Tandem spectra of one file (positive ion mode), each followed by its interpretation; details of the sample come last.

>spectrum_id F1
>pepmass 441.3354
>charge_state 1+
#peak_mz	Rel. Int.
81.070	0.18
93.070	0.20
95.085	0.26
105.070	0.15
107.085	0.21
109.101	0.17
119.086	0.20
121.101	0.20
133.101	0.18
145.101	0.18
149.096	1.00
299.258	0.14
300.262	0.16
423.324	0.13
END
Composition C29H45O3+; not identified further. (p = 1.00). RT = 428 s

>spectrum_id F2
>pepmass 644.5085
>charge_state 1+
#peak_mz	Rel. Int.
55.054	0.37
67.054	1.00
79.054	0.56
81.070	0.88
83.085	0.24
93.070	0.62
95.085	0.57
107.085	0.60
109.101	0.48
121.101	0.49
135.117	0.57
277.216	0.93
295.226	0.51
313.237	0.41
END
Assigned ions: 277.216 C18H29O2+, 81.070 C6H9+, 67.054 C5H7+. C36H70NO8+; most likely C36H66O8 as [M+NH4]+. No structure assigned. Likely class: Fatty Acyls. (p = 0.95). RT = 429 s

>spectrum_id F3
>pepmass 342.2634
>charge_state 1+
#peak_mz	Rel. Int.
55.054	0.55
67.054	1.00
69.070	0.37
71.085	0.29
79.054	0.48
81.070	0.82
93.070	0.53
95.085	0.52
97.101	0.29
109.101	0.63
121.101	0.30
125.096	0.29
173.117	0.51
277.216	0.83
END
Composition C19H36NO4+; not identified further. (p = 0.96). RT = 430 s

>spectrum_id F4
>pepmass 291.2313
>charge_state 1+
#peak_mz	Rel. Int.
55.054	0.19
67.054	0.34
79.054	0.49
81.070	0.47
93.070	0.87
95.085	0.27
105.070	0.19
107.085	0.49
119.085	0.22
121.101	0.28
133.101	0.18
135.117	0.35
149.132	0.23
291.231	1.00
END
Fragments: 107.085 C8H11+, 93.070 C7H9+, 79.054 C6H7+. Composition C19H31O2+; not identified further. Likely class: Fatty Acyls. (p = 1.00). RT = 432 s

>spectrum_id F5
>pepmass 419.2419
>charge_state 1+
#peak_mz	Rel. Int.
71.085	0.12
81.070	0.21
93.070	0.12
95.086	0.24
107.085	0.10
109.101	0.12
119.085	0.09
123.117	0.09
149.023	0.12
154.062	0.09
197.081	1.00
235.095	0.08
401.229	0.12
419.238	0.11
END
Composition C24H35O6+; not identified further. Likely class: Prenol lipids. (p = 0.99). RT = 432 s

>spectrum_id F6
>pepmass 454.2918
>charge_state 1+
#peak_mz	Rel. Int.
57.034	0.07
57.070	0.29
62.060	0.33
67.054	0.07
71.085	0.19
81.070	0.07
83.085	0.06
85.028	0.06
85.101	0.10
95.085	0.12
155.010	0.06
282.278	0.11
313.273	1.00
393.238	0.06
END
Fragment formulas: 313.273 C19H37O3+, 282.278 C18H36NO+, 95.085 C7H11+, 71.085 C5H11+, 62.060 C2H8NO+, 57.070 C4H9+. lysophosphatidylethanolamine; LPE 16:0; C21H44NO7P; [M+H]+. RT = 432 s

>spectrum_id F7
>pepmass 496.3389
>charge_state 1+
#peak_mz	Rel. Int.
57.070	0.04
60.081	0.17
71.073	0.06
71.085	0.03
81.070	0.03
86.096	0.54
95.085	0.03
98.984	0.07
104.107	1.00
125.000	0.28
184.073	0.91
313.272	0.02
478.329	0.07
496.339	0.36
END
lysophosphatidylcholine; LPC 16:0; C24H50NO7P; [M+H]+. Branching and the place of the chain on the backbone are not determined. RT = 433 s

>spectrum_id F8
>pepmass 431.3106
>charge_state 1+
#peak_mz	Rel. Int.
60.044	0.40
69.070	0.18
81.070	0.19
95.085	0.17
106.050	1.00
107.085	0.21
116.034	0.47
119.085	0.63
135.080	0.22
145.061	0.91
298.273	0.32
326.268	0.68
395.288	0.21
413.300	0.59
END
Fragments: 326.268 C19H36NO3+, 145.061 C5H9N2O3+, 106.050 C3H8NO3+. C22H43N2O6+; most likely C22H42N2O6 as [M+H]+. No structure assigned. Likely class: Carboxylic acids and derivatives. (p = 0.95). RT = 433 s.
Candidates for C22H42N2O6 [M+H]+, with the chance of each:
N-3-hydroxy-13-methyl-hexadecanoyl glycyl-serine, CC(C)CCCCCCCCCCCC(O)CC(=O)NCC(=O)NC(CO)C(=O)O 30%
CCCCCCCCCCCCCCC(O)CC(=O)NCC(=O)NC(CO)C(=O)O (in silico) 3%
CCCC(C)CCCCCCCCCC(O)CC(=O)NCC(=O)NC(CO)C(=O)O 3%
not listed 64%

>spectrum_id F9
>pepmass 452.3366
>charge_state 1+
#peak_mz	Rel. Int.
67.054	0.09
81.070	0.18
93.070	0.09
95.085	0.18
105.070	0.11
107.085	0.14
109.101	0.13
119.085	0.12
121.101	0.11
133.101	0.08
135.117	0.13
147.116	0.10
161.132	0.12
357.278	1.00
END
Composition C26H46NO5+; not identified further. Likely class: Steroids and steroid derivatives. (p = 0.97). RT = 434 s

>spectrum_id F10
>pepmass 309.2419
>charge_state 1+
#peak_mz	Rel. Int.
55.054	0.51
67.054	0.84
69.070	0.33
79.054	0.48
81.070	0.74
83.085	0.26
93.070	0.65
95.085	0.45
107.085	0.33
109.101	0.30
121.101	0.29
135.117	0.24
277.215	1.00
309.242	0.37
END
Fragment formulas: 277.215 C18H29O2+, 67.054 C5H7+. Composition C19H33O3+; not identified further. Likely class: Fatty Acyls. (p = 1.00). RT = 435 s

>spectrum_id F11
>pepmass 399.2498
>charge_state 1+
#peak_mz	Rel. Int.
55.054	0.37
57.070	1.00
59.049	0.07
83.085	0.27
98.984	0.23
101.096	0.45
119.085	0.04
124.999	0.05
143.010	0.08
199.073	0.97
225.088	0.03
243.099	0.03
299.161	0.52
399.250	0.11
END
[M+H]+ of C18H39O7P: Tri(butoxyethyl)phosphate, CCCCOCCOP(=O)(OCCOCCCC)OCCOCCCC. Likely class: Organic phosphoric acids and derivatives. (p = 0.97). RT = 435 s.
Candidates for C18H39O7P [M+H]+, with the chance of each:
Tri(butoxyethyl)phosphate, CCCCOCCOP(=O)(OCCOCCCC)OCCOCCCC 97%
not listed 3%

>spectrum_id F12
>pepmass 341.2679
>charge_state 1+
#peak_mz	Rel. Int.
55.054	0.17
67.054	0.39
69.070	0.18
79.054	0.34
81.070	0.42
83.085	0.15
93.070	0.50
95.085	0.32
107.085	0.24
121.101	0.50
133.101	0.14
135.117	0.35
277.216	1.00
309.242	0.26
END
Composition C20H37O4+; not identified further. Likely class: Fatty Acyls. (p = 1.00). RT = 436 s

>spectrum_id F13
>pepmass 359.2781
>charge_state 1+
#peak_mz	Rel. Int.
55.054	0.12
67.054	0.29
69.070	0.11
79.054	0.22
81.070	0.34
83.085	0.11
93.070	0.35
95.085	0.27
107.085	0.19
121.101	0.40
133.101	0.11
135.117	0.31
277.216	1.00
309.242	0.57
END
C20H39O5+; most likely C20H38O5 as [M+H]+. No structure assigned. Likely class: Fatty Acyls. (p = 0.99). RT = 436 s

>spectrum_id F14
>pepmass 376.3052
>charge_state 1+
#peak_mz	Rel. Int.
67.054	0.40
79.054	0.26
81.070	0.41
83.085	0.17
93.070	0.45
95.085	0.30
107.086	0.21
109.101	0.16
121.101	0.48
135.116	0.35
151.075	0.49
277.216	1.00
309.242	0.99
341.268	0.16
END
C20H42NO5+; most likely C20H38O5 as [M+NH4]+. No structure assigned. Likely class: Fatty Acyls. (p = 0.96). RT = 439 s

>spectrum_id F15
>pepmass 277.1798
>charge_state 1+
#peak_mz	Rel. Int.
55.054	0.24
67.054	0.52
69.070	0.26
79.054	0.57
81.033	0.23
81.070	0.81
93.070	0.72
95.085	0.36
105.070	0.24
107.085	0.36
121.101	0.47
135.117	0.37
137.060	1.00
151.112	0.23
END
Composition C17H25O3+; not identified further. (p = 1.00). RT = 439 s

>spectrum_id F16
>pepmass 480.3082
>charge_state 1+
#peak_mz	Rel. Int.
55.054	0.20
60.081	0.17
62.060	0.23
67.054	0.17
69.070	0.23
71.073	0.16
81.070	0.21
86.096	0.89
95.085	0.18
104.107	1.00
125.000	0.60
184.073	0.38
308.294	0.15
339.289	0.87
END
Composition C23H47NO7P+; not identified further. Likely class: Glycerophospholipids. (p = 1.00). RT = 443 s

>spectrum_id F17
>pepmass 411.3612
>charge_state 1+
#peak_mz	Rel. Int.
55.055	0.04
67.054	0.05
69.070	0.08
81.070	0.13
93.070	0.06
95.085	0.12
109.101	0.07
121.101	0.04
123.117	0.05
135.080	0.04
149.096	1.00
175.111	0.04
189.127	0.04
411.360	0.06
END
Main product ions: 149.096 C10H13O+, 95.085 C7H11+, 81.070 C6H9+. Composition C29H47O+; not identified further. Likely class: Prenol lipids. (p = 0.92). RT = 443 s

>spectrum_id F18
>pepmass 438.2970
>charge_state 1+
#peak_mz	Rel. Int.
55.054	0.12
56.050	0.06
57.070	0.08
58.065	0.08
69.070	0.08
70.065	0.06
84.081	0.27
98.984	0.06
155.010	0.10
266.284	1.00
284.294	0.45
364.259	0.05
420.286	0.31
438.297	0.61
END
C21H44NO6P, [M+H]+: LPE O-16:1 or an isomer (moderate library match). The chain is known only by its carbons and double bonds. Class: ether lysophosphatidylethanolamine. RT = 443 s

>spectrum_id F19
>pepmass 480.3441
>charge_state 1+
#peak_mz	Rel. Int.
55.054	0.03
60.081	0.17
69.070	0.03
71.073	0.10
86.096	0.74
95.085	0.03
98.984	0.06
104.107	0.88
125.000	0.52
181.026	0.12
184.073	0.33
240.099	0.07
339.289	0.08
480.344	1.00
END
Composition C24H51NO6P+; not identified further. Likely class: Glycerophospholipids. (p = 1.00). RT = 443 s

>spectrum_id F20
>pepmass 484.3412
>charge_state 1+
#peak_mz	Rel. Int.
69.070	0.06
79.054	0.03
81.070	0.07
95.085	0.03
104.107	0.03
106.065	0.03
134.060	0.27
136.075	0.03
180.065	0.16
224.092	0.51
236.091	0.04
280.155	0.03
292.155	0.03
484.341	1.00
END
The ion is best explained as C30H46NO4+. RT = 444 s

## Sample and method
Source: Mus musculus
Acquired on: Q Exactive
Preparation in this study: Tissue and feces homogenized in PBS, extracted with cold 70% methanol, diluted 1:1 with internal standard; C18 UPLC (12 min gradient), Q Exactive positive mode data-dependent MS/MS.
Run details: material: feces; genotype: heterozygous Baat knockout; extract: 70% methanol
Project: BAAT knockout mouse metabolome
Repository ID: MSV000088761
